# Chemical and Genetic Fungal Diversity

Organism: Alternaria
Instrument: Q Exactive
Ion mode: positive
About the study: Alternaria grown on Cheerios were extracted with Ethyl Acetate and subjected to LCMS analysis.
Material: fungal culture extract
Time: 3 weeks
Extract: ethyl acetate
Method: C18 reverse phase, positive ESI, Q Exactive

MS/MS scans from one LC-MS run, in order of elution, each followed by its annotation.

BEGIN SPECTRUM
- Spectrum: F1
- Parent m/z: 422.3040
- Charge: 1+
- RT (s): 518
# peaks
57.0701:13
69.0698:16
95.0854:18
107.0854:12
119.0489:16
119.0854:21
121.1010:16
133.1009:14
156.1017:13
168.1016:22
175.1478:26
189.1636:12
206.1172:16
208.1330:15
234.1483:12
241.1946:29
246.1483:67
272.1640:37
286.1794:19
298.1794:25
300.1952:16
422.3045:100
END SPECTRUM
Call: Best ion formula, uncertain: C28H40NO2+.
Peaks:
422.3045 precursor
300.1952 C19H26NO2+
298.1794 C19H24NO2+
286.1794 C18H24NO2+
272.1640 C17H22NO2+
246.1483 C15H20NO2+
241.1946 C18H25+
234.1483 C14H20NO2+
208.1330 C12H18NO2+
206.1172 C12H16NO2+
189.1636 C14H21+
175.1478 C13H19+
168.1016 C9H14NO2+
156.1017 C8H14NO2+
133.1009 C10H13+
121.1010 C9H13+
119.0854 C9H11+
119.0489 C8H7O+
107.0854 C8H11+
95.0854 C7H11+
69.0698 C5H9+
57.0701 C4H9+

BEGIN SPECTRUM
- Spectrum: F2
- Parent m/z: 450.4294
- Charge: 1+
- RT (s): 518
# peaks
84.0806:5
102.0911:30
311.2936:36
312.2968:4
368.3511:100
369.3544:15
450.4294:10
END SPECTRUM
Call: Composition C29H56NO2+; not identified further.
Peaks:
450.4294 precursor
368.3511 C23H46NO2+
311.2936 C20H39O2+
102.0911 C5H12NO+
84.0806 C5H10N+

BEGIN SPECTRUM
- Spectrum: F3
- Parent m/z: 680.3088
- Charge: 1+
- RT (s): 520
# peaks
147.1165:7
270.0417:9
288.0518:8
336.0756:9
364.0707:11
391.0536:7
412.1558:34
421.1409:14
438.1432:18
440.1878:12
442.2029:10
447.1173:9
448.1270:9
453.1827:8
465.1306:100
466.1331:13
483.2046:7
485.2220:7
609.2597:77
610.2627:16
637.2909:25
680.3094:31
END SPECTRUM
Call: Not annotated.

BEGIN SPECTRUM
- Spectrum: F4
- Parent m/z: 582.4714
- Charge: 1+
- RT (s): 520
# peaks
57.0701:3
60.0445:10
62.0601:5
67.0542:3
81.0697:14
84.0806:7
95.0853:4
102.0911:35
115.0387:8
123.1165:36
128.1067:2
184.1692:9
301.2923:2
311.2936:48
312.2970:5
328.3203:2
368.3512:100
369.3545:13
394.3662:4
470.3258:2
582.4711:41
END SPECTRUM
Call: Composition C34H64NO6+; not identified further.
Peaks:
582.4711 precursor
394.3662 C25H48NO2+
368.3512 C23H46NO2+
311.2936 C20H39O2+
184.1692 C11H22NO+
123.1165 C9H15+
115.0387 C5H7O3+
102.0911 C5H12NO+
95.0853 C7H11+
84.0806 C5H10N+
81.0697 C6H9+
62.0601 C2H8NO+
60.0445 C2H6NO+

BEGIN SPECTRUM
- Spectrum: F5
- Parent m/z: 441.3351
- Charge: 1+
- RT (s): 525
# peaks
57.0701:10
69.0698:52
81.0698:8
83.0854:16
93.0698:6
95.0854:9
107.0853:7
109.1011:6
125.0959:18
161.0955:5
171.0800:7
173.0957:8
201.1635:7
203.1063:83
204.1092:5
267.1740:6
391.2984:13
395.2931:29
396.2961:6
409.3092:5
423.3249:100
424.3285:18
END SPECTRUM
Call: Composition C29H45O3+; not identified further.
Peaks:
423.3249 C29H43O2+
409.3092 C28H41O2+
395.2931 C27H39O2+
391.2984 C28H39O+
267.1740 C19H23O+
203.1063 C13H15O2+
201.1635 C15H21+
173.0957 C12H13O+
171.0800 C12H11O+
161.0955 C11H13O+
125.0959 C8H13O+
109.1011 C8H13+
107.0853 C8H11+
95.0854 C7H11+
93.0698 C7H9+
83.0854 C6H11+
81.0698 C6H9+
69.0698 C5H9+
57.0701 C4H9+

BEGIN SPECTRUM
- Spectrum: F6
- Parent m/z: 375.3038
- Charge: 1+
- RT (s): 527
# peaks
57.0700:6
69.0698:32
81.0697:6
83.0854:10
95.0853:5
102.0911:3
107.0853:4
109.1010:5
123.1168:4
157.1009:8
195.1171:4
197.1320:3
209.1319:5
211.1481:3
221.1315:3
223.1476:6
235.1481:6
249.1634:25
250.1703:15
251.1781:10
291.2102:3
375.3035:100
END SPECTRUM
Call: Composition C28H39+; not identified further.
Peaks:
375.3035 precursor
291.2102 C22H27+
251.1781 C19H23+
250.1703 C19H22+•
249.1634 C19H21+
235.1481 C18H19+
223.1476 C17H19+
221.1315 C17H17+
211.1481 C16H19+
209.1319 C16H17+
197.1320 C15H17+
195.1171 C15H15+
157.1009 C12H13+
123.1168 C9H15+
109.1010 C8H13+
107.0853 C8H11+
95.0853 C7H11+
83.0854 C6H11+
81.0697 C6H9+
69.0698 C5H9+
57.0700 C4H9+

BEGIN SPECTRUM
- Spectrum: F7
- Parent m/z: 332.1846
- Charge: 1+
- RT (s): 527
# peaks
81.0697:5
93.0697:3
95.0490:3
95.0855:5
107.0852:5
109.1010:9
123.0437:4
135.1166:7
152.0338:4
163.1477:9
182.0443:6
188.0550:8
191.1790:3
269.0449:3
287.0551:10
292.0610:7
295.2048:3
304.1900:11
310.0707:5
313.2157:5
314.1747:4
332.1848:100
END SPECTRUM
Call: Composition C19H26NO4+; not identified further.
Peaks:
332.1848 precursor
314.1747 C19H24NO3+
304.1900 C18H26NO3+
191.1790 C14H23+
182.0443 C8H8NO4+
163.1477 C12H19+
152.0338 C7H6NO3+
135.1166 C10H15+
123.0437 C7H7O2+
109.1010 C8H13+
107.0852 C8H11+
95.0855 C7H11+
95.0490 C6H7O+
93.0697 C7H9+
81.0697 C6H9+

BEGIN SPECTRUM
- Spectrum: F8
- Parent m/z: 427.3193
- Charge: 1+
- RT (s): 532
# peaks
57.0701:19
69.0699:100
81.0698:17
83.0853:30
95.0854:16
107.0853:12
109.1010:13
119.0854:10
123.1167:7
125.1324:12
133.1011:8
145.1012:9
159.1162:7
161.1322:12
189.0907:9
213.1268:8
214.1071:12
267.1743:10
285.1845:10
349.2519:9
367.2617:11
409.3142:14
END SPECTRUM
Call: Composition C28H43O3+; not identified further. Likely class: Steroids and steroid derivatives.
Peaks:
367.2617 C25H35O2+
349.2519 C25H33O+
285.1845 C19H25O2+
267.1743 C19H23O+
213.1268 C15H17O+
189.0907 C12H13O2+
161.1322 C12H17+
159.1162 C12H15+
145.1012 C11H13+
133.1011 C10H13+
125.1324 C9H17+
123.1167 C9H15+
119.0854 C9H11+
109.1010 C8H13+
107.0853 C8H11+
95.0854 C7H11+
83.0853 C6H11+
81.0698 C6H9+
69.0699 C5H9+
57.0701 C4H9+
Possible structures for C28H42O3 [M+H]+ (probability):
12% 5,8-Epidioxyergosta-6,9(11),22-trien-3-ol, CC(C)C(C)C=CC(C)C1CCC2C34C=CC5(CC(O)CCC5(C)C3=CCC12C)OO4
88% not listed
